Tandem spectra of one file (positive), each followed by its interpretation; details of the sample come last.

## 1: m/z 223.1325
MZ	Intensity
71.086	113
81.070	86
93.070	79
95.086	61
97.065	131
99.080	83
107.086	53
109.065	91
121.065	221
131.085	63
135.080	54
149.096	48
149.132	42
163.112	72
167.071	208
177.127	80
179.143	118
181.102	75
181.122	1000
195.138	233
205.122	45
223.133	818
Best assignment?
Ion formula C13H19O3+; adduct and structure open. Observed at 272 s.
Assigned peaks: 223.133: C13H19O3+ (precursor) | 205.122: C13H17O2+ (loss of H2O) | 195.138: C12H19O2+ (loss of CO) | 181.122: C11H17O2+ (loss of C2H2O) | 179.143: C12H19O+ (loss of CO2) | 177.127: C12H17O+ (loss of CH2O2) | 167.071: C9H11O3+ (loss of C4H8) | 163.112: C11H15O+ (loss of C2H4O2) | 149.132: C11H17+ (loss of C2H2O3) | 149.096: C10H13O+ (loss of C3H6O2) | 135.080: C9H11O+ (loss of C4H8O2) | 131.085: C10H11+ (loss of C3H8O3) | 121.065: C8H9O+ | 109.065: C7H9O+ | 107.086: C8H11+ | 99.080: C6H11O+ | 97.065: C6H9O+ | 95.086: C7H11+ | 93.070: C7H9+ | 81.070: C6H9+ | 71.086: C5H11+

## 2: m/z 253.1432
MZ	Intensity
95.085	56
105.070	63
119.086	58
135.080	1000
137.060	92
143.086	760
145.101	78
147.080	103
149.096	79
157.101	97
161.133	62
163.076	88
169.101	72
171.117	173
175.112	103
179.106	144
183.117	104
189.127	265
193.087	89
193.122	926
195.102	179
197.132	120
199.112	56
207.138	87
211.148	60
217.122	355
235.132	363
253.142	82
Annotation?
Ion C14H21O4+, likely [M+H]+ of C14H20O4; structure open. Observed at 272 s.
Ranked candidates for C14H20O4 [M+H]+: CC1CCC2CC(=O)OC3OC4(C)CCC1C23O4 0.13 | none of these 0.87
Assigned peaks: 253.142: C14H21O4+ (precursor) | 235.132: C14H19O3+ (loss of H2O) | 217.122: C14H17O2+ (loss of 2 H2O) | 207.138: C13H19O2+ (loss of CH2O2) | 199.112: C14H15O+ (loss of 3 H2O) | 195.102: C11H15O3+ (loss of C3H6O) | 193.122: C12H17O2+ (loss of C2H4O2) | 193.087: C11H13O3+ (loss of C3H8O) | 189.127: C13H17O+ (loss of CH2O2 + H2O) | 179.106: C11H15O2+ (loss of C3H6O2) | 175.112: C12H15O+ (loss of C2H6O3) | 171.117: C13H15+ (loss of CH6O4) | 169.101: C13H13+ (loss of CH8O4) | 163.076: C10H11O2+ (loss of C4H10O2) | 161.133: C12H17+ (loss of C2H4O4) | 157.101: C12H13+ (loss of C2H8O4) | 149.096: C10H13O+ | 147.080: C10H11O+ | 145.101: C11H13+ | 143.086: C11H11+ | 137.060: C8H9O2+ | 135.080: C9H11O+ | 119.086: C9H11+ | 105.070: C8H9+ | 95.085: C7H11+

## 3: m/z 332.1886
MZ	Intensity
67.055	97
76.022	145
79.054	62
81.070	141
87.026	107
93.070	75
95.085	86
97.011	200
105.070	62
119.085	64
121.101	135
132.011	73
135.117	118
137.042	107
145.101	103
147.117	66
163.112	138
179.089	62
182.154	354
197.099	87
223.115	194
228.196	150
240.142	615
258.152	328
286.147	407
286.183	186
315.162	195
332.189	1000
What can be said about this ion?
Ion C16H30NO4S+, likely [M+H]+ of C16H29NO4S; structure open. Likely class: Carboxylic acids and derivatives. Observed at 273 s.
Ranked candidates for C16H29NO4S [M+H]+: CCOC(=O)CCCCCCCCCC1NC(C(=O)O)CS1 (in silico) 0.20 | none of these 0.80
Assigned peaks: 332.189: C16H30NO4S+ (precursor) | 315.162: C16H27O4S+ (loss of NH3) | 286.183: C15H28NO2S+ (loss of CH2O2) | 286.147: C14H24NO3S+ (loss of C2H6O) | 258.152: C13H24NO2S+ (loss of C3H6O2) | 240.142: C13H22NOS+ (loss of C3H8O3) | 228.196: C13H26NO2+ | 223.115: C13H19OS+ | 197.099: C11H17OS+ | 182.154: C11H20NO+ | 179.089: C11H15S+ | 163.112: C11H15O+ | 147.117: C11H15+ | 145.101: C11H13+ | 137.042: C8H9S+ | 135.117: C10H15+ | 132.011: C4H6NO2S+ | 121.101: C9H13+ | 119.085: C9H11+ | 105.070: C8H9+ | 97.011: C5H5S+ | 95.085: C7H11+ | 93.070: C7H9+ | 87.026: C4H7S+ | 81.070: C6H9+ | 79.054: C6H7+ | 76.022: C2H6NS+ | 67.055: C5H7+

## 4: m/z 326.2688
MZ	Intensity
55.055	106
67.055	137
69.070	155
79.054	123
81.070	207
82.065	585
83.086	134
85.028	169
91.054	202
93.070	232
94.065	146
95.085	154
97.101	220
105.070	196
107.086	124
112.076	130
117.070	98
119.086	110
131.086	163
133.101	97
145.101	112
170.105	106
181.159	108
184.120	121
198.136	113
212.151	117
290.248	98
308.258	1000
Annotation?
Ion formula C19H36NO3+; adduct and structure open. Observed at 274 s.
Assigned peaks: 308.258: C19H34NO2+ (loss of H2O) | 290.248: C19H32NO+ (loss of 2 H2O) | 181.159: C12H21O+ | 145.101: C11H13+ | 133.101: C10H13+ | 131.086: C10H11+ | 119.086: C9H11+ | 117.070: C9H9+ | 112.076: C6H10NO+ | 107.086: C8H11+ | 105.070: C8H9+ | 97.101: C7H13+ | 95.085: C7H11+ | 94.065: C6H8N+ | 93.070: C7H9+ | 91.054: C7H7+ | 85.028: C4H5O2+ | 83.086: C6H11+ | 82.065: C5H8N+ | 81.070: C6H9+ | 79.054: C6H7+ | 69.070: C5H9+ | 67.055: C5H7+ | 55.055: C4H7+

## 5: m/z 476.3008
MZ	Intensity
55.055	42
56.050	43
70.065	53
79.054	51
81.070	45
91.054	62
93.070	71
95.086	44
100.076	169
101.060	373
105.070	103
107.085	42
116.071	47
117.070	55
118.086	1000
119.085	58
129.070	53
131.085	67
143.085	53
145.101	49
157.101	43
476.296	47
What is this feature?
Ion formula C27H42NO6+; adduct and structure open. Observed at 275 s.
Assigned peaks: 476.296: C27H42NO6+ (precursor) | 157.101: C12H13+ | 145.101: C11H13+ | 143.085: C11H11+ | 131.085: C10H11+ | 129.070: C10H9+ | 119.085: C9H11+ | 118.086: C5H12NO2+ | 117.070: C9H9+ | 116.071: C5H10NO2+ | 107.085: C8H11+ | 105.070: C8H9+ | 101.060: C5H9O2+ | 100.076: C5H10NO+ | 95.086: C7H11+ | 93.070: C7H9+ | 91.054: C7H7+ | 81.070: C6H9+ | 79.054: C6H7+ | 70.065: C4H8N+ | 56.050: C3H6N+ | 55.055: C4H7+

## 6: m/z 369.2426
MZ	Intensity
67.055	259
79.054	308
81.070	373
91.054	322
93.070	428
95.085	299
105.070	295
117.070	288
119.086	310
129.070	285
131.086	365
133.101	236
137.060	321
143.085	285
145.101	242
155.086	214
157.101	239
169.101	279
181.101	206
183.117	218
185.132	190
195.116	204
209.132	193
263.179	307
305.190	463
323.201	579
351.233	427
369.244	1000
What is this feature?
Ion formula C24H33O3+; adduct and structure open. Likely class: Fatty Acyls. Observed at 277 s.
Assigned peaks: 369.244: C24H33O3+ (precursor) | 351.233: C24H31O2+ (loss of H2O) | 323.201: C22H27O2+ (loss of C2H6O) | 305.190: C22H25O+ (loss of C2H8O2) | 263.179: C20H23+ | 209.132: C16H17+ | 195.116: C15H15+ | 185.132: C14H17+ | 183.117: C14H15+ | 181.101: C14H13+ | 169.101: C13H13+ | 157.101: C12H13+ | 155.086: C12H11+ | 145.101: C11H13+ | 143.085: C11H11+ | 137.060: C8H9O2+ | 133.101: C10H13+ | 131.086: C10H11+ | 129.070: C10H9+ | 119.086: C9H11+ | 117.070: C9H9+ | 105.070: C8H9+ | 95.085: C7H11+ | 93.070: C7H9+ | 91.054: C7H7+ | 81.070: C6H9+ | 79.054: C6H7+ | 67.055: C5H7+

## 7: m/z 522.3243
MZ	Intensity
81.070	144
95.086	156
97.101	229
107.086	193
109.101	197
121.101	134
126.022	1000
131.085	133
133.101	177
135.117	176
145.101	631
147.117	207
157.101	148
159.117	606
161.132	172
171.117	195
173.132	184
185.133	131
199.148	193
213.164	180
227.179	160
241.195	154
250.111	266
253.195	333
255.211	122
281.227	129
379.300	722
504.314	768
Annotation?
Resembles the [M+H-2H2O]+ spectrum of Taurocholic acid (CC(CCC(O)=NCCS(=O)(=O)O)C1CCC2C3C(O)CC4CC(O)CCC4(C)C3CC(O)C12C, m/z 480.2778); the precursor differs by +C3H6. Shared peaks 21, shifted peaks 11. That gives C29H48NO5S+. Treat the relationship as a lead only. Observed at 277 s.
Assigned peaks: 504.314: C29H46NO4S+ (loss of H2O) | 379.300: C27H39O+ | 255.211: C19H27+ | 253.195: C19H25+ | 250.111: C10H20NO4S+ | 241.195: C18H25+ | 227.179: C17H23+ | 213.164: C16H21+ | 199.148: C15H19+ | 185.133: C14H17+ | 173.132: C13H17+ | 171.117: C13H15+ | 161.132: C12H17+ | 159.117: C12H15+ | 157.101: C12H13+ | 147.117: C11H15+ | 145.101: C11H13+ | 133.101: C10H13+ | 131.085: C10H11+ | 126.022: C2H8NO3S+ | 109.101: C8H13+ | 107.086: C8H11+ | 95.086: C7H11+ | 81.070: C6H9+

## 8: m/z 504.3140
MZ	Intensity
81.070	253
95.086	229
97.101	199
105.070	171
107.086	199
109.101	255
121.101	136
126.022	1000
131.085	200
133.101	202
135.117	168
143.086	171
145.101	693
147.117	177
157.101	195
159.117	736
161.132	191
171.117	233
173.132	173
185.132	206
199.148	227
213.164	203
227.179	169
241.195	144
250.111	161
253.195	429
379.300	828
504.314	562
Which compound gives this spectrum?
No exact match. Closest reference: FA 22:6 amide of taurine ([M+H]+ 436.2516), shifted by +68.0626 (+C5H8). 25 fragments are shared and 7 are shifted. Likely C29H45NO4S, observed as [M+H]+. The scaffold is a hypothesis. Possibly an in-source product of scan 7. Observed at 277 s.
Assigned peaks: 504.314: C29H46NO4S+ (precursor) | 379.300: C27H39O+ | 253.195: C19H25+ | 241.195: C18H25+ | 227.179: C17H23+ | 213.164: C16H21+ | 199.148: C15H19+ | 185.132: C14H17+ | 173.132: C13H17+ | 171.117: C13H15+ | 161.132: C12H17+ | 159.117: C12H15+ | 157.101: C12H13+ | 147.117: C11H15+ | 145.101: C11H13+ | 143.086: C11H11+ | 135.117: C10H15+ | 133.101: C10H13+ | 131.085: C10H11+ | 126.022: C2H8NO3S+ | 121.101: C9H13+ | 109.101: C8H13+ | 107.086: C8H11+ | 105.070: C8H9+ | 95.086: C7H11+

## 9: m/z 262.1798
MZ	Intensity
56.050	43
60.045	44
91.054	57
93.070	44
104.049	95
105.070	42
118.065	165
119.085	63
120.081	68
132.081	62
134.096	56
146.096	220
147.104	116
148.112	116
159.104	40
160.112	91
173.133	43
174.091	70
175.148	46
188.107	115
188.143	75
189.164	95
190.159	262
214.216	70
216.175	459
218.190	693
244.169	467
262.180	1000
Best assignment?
Ion formula C16H24NO2+; adduct and structure open. Observed at 278 s.
Assigned peaks: 262.180: C16H24NO2+ (precursor) | 244.169: C16H22NO+ (loss of H2O) | 218.190: C15H24N+ (loss of CO2) | 216.175: C15H22N+ (loss of CH2O2) | 190.159: C13H20N+ (loss of C3H4O2) | 189.164: C14H21+ (loss of C2H3NO2) | 188.143: C13H18N+ (loss of C3H6O2) | 188.107: C12H14NO+ (loss of C4H10O) | 175.148: C13H19+ (loss of C3H5NO2) | 174.091: C11H12NO+ (loss of C5H12O) | 173.133: C13H17+ (loss of C3H7NO2) | 160.112: C11H14N+ | 148.112: C10H14N+ | 147.104: C10H13N+• | 146.096: C10H12N+ | 134.096: C9H12N+ | 132.081: C9H10N+ | 120.081: C8H10N+ | 119.085: C9H11+ | 118.065: C8H8N+ | 105.070: C8H9+ | 104.049: C7H6N+ | 93.070: C7H9+ | 91.054: C7H7+ | 60.045: C2H6NO+ | 56.050: C3H6N+

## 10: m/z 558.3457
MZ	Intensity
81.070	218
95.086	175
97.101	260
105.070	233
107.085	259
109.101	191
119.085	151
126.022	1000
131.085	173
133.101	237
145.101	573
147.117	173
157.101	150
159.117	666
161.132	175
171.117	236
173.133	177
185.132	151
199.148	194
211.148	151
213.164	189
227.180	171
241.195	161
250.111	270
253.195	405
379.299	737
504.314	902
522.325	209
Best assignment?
Ion C29H52NO7S+, likely [M+H]+ of C29H51NO7S; structure open. Observed at 278 s.
Assigned peaks: 522.325: C29H48NO5S+ (loss of 2 H2O) | 504.314: C29H46NO4S+ (loss of 3 H2O) | 379.299: C27H39O+ | 253.195: C19H25+ | 250.111: C10H20NO4S+ | 241.195: C18H25+ | 227.180: C17H23+ | 213.164: C16H21+ | 211.148: C16H19+ | 199.148: C15H19+ | 185.132: C14H17+ | 173.133: C13H17+ | 171.117: C13H15+ | 161.132: C12H17+ | 159.117: C12H15+ | 157.101: C12H13+ | 147.117: C11H15+ | 145.101: C11H13+ | 133.101: C10H13+ | 131.085: C10H11+ | 126.022: C2H8NO3S+ | 119.085: C9H11+ | 109.101: C8H13+ | 107.085: C8H11+ | 105.070: C8H9+ | 97.101: C7H13+ | 95.086: C7H11+ | 81.070: C6H9+

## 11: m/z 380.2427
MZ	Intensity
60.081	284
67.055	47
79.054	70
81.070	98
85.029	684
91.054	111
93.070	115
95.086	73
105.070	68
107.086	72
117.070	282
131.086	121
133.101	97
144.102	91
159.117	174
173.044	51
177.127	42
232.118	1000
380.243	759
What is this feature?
Lipid: CAR 14:4;O (C21H33NO5, [M+H]+). Observed at 278 s.
Assigned peaks: 380.243: C21H34NO5+ (precursor) | 232.118: C10H18NO5+ | 177.127: C12H17O+ | 173.044: C7H9O5+ | 159.117: C12H15+ | 144.102: C7H14NO2+ | 133.101: C10H13+ | 131.086: C10H11+ | 117.070: C9H9+ | 107.086: C8H11+ | 105.070: C8H9+ | 95.086: C7H11+ | 93.070: C7H9+ | 91.054: C7H7+ | 85.029: C4H5O2+ | 81.070: C6H9+ | 79.054: C6H7+ | 67.055: C5H7+ | 60.081: C3H10N+

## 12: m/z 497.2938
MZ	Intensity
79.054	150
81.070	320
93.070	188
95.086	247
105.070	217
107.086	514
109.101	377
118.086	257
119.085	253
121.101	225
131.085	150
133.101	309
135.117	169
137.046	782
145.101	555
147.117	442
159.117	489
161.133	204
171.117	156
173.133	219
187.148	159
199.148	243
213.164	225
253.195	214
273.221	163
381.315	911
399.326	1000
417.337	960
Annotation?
Ion formula C27H45O6S+; adduct and structure open. Likely class: Steroids and steroid derivatives. Observed at 279 s.
Assigned peaks: 417.337: C27H45O3+ (loss of SO3) | 399.326: C27H43O2+ (loss of H2O4S) | 273.221: C19H29O+ | 253.195: C19H25+ | 213.164: C16H21+ | 199.148: C15H19+ | 187.148: C14H19+ | 173.133: C13H17+ | 171.117: C13H15+ | 161.133: C12H17+ | 159.117: C12H15+ | 147.117: C11H15+ | 145.101: C11H13+ | 135.117: C10H15+ | 133.101: C10H13+ | 131.085: C10H11+ | 121.101: C9H13+ | 119.085: C9H11+ | 109.101: C8H13+ | 107.086: C8H11+ | 105.070: C8H9+ | 95.086: C7H11+ | 93.070: C7H9+ | 81.070: C6H9+ | 79.054: C6H7+

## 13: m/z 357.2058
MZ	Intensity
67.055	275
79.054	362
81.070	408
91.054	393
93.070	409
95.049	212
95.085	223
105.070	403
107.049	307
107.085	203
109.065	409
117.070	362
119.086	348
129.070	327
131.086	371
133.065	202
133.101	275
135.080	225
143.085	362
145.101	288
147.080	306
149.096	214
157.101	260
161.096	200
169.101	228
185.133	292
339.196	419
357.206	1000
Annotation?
Ion formula C22H29O4+; adduct and structure open. Observed at 279 s.
Assigned peaks: 357.206: C22H29O4+ (precursor) | 339.196: C22H27O3+ (loss of H2O) | 185.133: C14H17+ | 169.101: C13H13+ | 161.096: C11H13O+ | 157.101: C12H13+ | 149.096: C10H13O+ | 147.080: C10H11O+ | 145.101: C11H13+ | 143.085: C11H11+ | 135.080: C9H11O+ | 133.101: C10H13+ | 133.065: C9H9O+ | 131.086: C10H11+ | 129.070: C10H9+ | 119.086: C9H11+ | 117.070: C9H9+ | 109.065: C7H9O+ | 107.085: C8H11+ | 107.049: C7H7O+ | 105.070: C8H9+ | 95.085: C7H11+ | 95.049: C6H7O+ | 93.070: C7H9+ | 91.054: C7H7+ | 81.070: C6H9+ | 79.054: C6H7+ | 67.055: C5H7+

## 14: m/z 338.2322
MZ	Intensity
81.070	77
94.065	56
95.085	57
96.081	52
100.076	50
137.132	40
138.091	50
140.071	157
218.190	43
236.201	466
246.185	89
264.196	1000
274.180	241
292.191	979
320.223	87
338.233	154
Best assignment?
Ion formula C19H32NO4+; adduct and structure open. Observed at 279 s.
Assigned peaks: 338.233: C19H32NO4+ (precursor) | 320.223: C19H30NO3+ (loss of H2O) | 292.191: C17H26NO3+ (loss of C2H6O) | 274.180: C17H24NO2+ (loss of C2H8O2) | 264.196: C16H26NO2+ (loss of C3H6O2) | 246.185: C16H24NO+ (loss of C3H8O3) | 236.201: C15H26NO+ | 218.190: C15H24N+ | 140.071: C7H10NO2+ | 138.091: C8H12NO+ | 137.132: C10H17+ | 100.076: C5H10NO+ | 96.081: C6H10N+ | 95.085: C7H11+ | 94.065: C6H8N+ | 81.070: C6H9+

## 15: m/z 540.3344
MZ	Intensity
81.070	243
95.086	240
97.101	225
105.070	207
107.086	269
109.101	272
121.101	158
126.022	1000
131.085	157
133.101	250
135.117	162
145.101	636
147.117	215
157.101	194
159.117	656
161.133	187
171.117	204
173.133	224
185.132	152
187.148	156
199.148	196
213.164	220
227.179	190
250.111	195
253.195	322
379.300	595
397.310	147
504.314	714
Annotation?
Level 3: related to the [M+H-H2O]+ ion of (((3a,7a,22S)-3,7,22-trihydroxy-24-oxocholan-24-yl)amino)ethanesulfonic acid, CC(CC(O)C(=O)NCCS(=O)(=O)O)C1CCC2C3C(O)CC4CC(O)CCC4(C)C3CCC12C, with +C3H6 (+42.0470 Da). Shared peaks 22, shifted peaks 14. Ion formula C29H50NO6S+. The link is tentative. Observed at 280 s.
Assigned peaks: 379.300: C27H39O+ | 253.195: C19H25+ | 250.111: C10H20NO4S+ | 227.179: C17H23+ | 213.164: C16H21+ | 199.148: C15H19+ | 187.148: C14H19+ | 185.132: C14H17+ | 173.133: C13H17+ | 171.117: C13H15+ | 161.133: C12H17+ | 159.117: C12H15+ | 157.101: C12H13+ | 147.117: C11H15+ | 145.101: C11H13+ | 135.117: C10H15+ | 133.101: C10H13+ | 131.085: C10H11+ | 126.022: C2H8NO3S+ | 121.101: C9H13+ | 109.101: C8H13+ | 107.086: C8H11+ | 105.070: C8H9+ | 97.101: C7H13+ | 95.086: C7H11+ | 81.070: C6H9+

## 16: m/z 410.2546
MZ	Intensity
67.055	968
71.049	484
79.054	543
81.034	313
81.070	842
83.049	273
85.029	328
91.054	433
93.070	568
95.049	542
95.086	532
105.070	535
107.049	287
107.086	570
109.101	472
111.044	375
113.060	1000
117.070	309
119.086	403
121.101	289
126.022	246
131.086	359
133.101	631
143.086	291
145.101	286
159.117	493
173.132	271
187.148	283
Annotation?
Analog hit: 7-hydroxy-1,4a-dimethyl-9-oxo-7-propan-2-yl-2,3,4,4b,5,6,10,10a-octahydrophenanthrene-1-carboxylic acid | CC(C)C1(O)C=C2C(=O)CC3C(C)(C(=O)O)CCCC3(C)C2CC1 | [M+NH4]+ | delta +58.0055 | +C2H2O2. (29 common, 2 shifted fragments) Ion C22H36NO6+, neutral C22H32O6. The link is tentative. Observed at 281 s.
Assigned peaks: 173.132: C13H17+ | 159.117: C12H15+ | 145.101: C11H13+ | 143.086: C11H11+ | 133.101: C10H13+ | 131.086: C10H11+ | 121.101: C9H13+ | 119.086: C9H11+ | 117.070: C9H9+ | 113.060: C6H9O2+ | 109.101: C8H13+ | 107.086: C8H11+ | 105.070: C8H9+ | 95.086: C7H11+ | 95.049: C6H7O+ | 93.070: C7H9+ | 91.054: C7H7+ | 81.070: C6H9+ | 79.054: C6H7+ | 71.049: C4H7O+ | 67.055: C5H7+

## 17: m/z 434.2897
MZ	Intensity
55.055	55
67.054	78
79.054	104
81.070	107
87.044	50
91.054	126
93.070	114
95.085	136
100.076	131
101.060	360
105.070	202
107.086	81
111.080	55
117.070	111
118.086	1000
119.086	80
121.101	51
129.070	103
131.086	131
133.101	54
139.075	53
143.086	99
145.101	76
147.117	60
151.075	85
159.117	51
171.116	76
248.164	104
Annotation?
Ion formula C25H40NO5+; adduct and structure open. Observed at 282 s.
Assigned peaks: 248.164: C15H22NO2+ | 171.116: C13H15+ | 159.117: C12H15+ | 151.075: C9H11O2+ | 147.117: C11H15+ | 145.101: C11H13+ | 143.086: C11H11+ | 139.075: C8H11O2+ | 133.101: C10H13+ | 131.086: C10H11+ | 129.070: C10H9+ | 121.101: C9H13+ | 119.086: C9H11+ | 118.086: C5H12NO2+ | 117.070: C9H9+ | 111.080: C7H11O+ | 107.086: C8H11+ | 105.070: C8H9+ | 101.060: C5H9O2+ | 100.076: C5H10NO+ | 95.085: C7H11+ | 93.070: C7H9+ | 91.054: C7H7+ | 87.044: C4H7O2+ | 81.070: C6H9+ | 79.054: C6H7+ | 67.054: C5H7+ | 55.055: C4H7+

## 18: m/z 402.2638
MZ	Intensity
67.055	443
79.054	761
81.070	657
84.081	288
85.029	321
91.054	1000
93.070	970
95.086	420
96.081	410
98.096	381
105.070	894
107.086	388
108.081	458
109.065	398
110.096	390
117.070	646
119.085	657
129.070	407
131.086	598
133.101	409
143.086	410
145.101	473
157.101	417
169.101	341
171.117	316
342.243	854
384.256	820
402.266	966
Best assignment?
Ion formula C24H36NO4+; adduct and structure open. Observed at 283 s.
Assigned peaks: 402.266: C24H36NO4+ (precursor) | 342.243: C22H32NO2+ (loss of C2H4O2) | 171.117: C13H15+ | 169.101: C13H13+ | 157.101: C12H13+ | 145.101: C11H13+ | 143.086: C11H11+ | 133.101: C10H13+ | 131.086: C10H11+ | 129.070: C10H9+ | 119.085: C9H11+ | 117.070: C9H9+ | 110.096: C7H12N+ | 109.065: C7H9O+ | 108.081: C7H10N+ | 107.086: C8H11+ | 105.070: C8H9+ | 98.096: C6H12N+ | 96.081: C6H10N+ | 95.086: C7H11+ | 93.070: C7H9+ | 91.054: C7H7+ | 85.029: C4H5O2+ | 84.081: C5H10N+ | 81.070: C6H9+ | 79.054: C6H7+ | 67.055: C5H7+

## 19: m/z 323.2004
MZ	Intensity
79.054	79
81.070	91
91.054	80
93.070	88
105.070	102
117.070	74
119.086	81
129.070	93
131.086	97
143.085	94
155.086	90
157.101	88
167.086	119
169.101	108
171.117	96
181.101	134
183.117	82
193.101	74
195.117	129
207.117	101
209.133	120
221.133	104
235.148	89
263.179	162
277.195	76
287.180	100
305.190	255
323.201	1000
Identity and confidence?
Ion formula C22H27O2+; adduct and structure open. Observed at 284 s.
Assigned peaks: 323.201: C22H27O2+ (precursor) | 305.190: C22H25O+ (loss of H2O) | 287.180: C22H23+ (loss of 2 H2O) | 277.195: C21H25+ (loss of CH2O2) | 263.179: C20H23+ (loss of C2H4O2) | 235.148: C18H19+ (loss of C4H8O2) | 221.133: C17H17+ | 209.133: C16H17+ | 207.117: C16H15+ | 195.117: C15H15+ | 193.101: C15H13+ | 183.117: C14H15+ | 181.101: C14H13+ | 171.117: C13H15+ | 169.101: C13H13+ | 167.086: C13H11+ | 157.101: C12H13+ | 155.086: C12H11+ | 143.085: C11H11+ | 131.086: C10H11+ | 129.070: C10H9+ | 119.086: C9H11+ | 117.070: C9H9+ | 105.070: C8H9+ | 93.070: C7H9+ | 91.054: C7H7+ | 81.070: C6H9+ | 79.054: C6H7+

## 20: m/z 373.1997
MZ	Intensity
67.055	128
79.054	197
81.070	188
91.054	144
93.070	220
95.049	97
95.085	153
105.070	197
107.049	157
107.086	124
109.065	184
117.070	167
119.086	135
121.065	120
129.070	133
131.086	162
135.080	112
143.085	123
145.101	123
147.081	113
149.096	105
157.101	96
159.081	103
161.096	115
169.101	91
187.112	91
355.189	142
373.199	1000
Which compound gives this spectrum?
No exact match. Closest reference: Canrenoic acid, CC12CCC(=O)C=C1C=CC1C2CCC2(C)C1CCC2(O)CCC(=O)O ([M+H]+ 359.2217), shifted by +13.9793 (+O -H2). 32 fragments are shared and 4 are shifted. That gives C22H28O5 ([M+H]+). Likely change: CH2 oxidized to a carbonyl. The scaffold is a hypothesis. Observed at 285 s.
Assigned peaks: 373.199: C22H29O5+ (precursor) | 187.112: C13H15O+ | 169.101: C13H13+ | 161.096: C11H13O+ | 159.081: C11H11O+ | 157.101: C12H13+ | 149.096: C10H13O+ | 147.081: C10H11O+ | 145.101: C11H13+ | 143.085: C11H11+ | 135.080: C9H11O+ | 131.086: C10H11+ | 129.070: C10H9+ | 121.065: C8H9O+ | 119.086: C9H11+ | 117.070: C9H9+ | 109.065: C7H9O+ | 107.086: C8H11+ | 107.049: C7H7O+ | 105.070: C8H9+ | 95.085: C7H11+ | 95.049: C6H7O+ | 93.070: C7H9+ | 91.054: C7H7+ | 81.070: C6H9+ | 79.054: C6H7+ | 67.055: C5H7+

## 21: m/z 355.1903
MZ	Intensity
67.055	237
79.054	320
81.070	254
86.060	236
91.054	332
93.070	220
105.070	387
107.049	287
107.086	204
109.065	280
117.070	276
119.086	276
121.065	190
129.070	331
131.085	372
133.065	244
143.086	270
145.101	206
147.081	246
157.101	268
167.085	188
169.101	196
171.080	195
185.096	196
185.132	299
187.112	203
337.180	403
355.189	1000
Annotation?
Ion formula C22H27O4+; adduct and structure open. Observed at 285 s.
Assigned peaks: 355.189: C22H27O4+ (precursor) | 337.180: C22H25O3+ (loss of H2O) | 187.112: C13H15O+ | 185.132: C14H17+ | 185.096: C13H13O+ | 171.080: C12H11O+ | 169.101: C13H13+ | 167.085: C13H11+ | 157.101: C12H13+ | 147.081: C10H11O+ | 145.101: C11H13+ | 143.086: C11H11+ | 133.065: C9H9O+ | 131.085: C10H11+ | 129.070: C10H9+ | 121.065: C8H9O+ | 119.086: C9H11+ | 117.070: C9H9+ | 109.065: C7H9O+ | 107.086: C8H11+ | 107.049: C7H7O+ | 105.070: C8H9+ | 93.070: C7H9+ | 91.054: C7H7+ | 81.070: C6H9+ | 79.054: C6H7+ | 67.055: C5H7+

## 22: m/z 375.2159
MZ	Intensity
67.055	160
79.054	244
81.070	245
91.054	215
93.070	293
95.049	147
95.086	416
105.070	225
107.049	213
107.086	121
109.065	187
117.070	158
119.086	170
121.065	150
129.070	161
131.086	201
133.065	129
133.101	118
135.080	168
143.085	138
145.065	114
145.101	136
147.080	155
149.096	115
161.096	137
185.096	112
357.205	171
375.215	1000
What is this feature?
Ion formula C22H31O5+; adduct and structure open. Observed at 286 s.
Assigned peaks: 375.215: C22H31O5+ (precursor) | 357.205: C22H29O4+ (loss of H2O) | 185.096: C13H13O+ | 161.096: C11H13O+ | 149.096: C10H13O+ | 147.080: C10H11O+ | 145.101: C11H13+ | 145.065: C10H9O+ | 143.085: C11H11+ | 135.080: C9H11O+ | 133.101: C10H13+ | 133.065: C9H9O+ | 131.086: C10H11+ | 129.070: C10H9+ | 121.065: C8H9O+ | 119.086: C9H11+ | 117.070: C9H9+ | 109.065: C7H9O+ | 107.086: C8H11+ | 107.049: C7H7O+ | 105.070: C8H9+ | 95.086: C7H11+ | 95.049: C6H7O+ | 93.070: C7H9+ | 91.054: C7H7+ | 81.070: C6H9+ | 79.054: C6H7+ | 67.055: C5H7+

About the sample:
Source given for the study: environmental samples
MS platform: Q Exactive
Method: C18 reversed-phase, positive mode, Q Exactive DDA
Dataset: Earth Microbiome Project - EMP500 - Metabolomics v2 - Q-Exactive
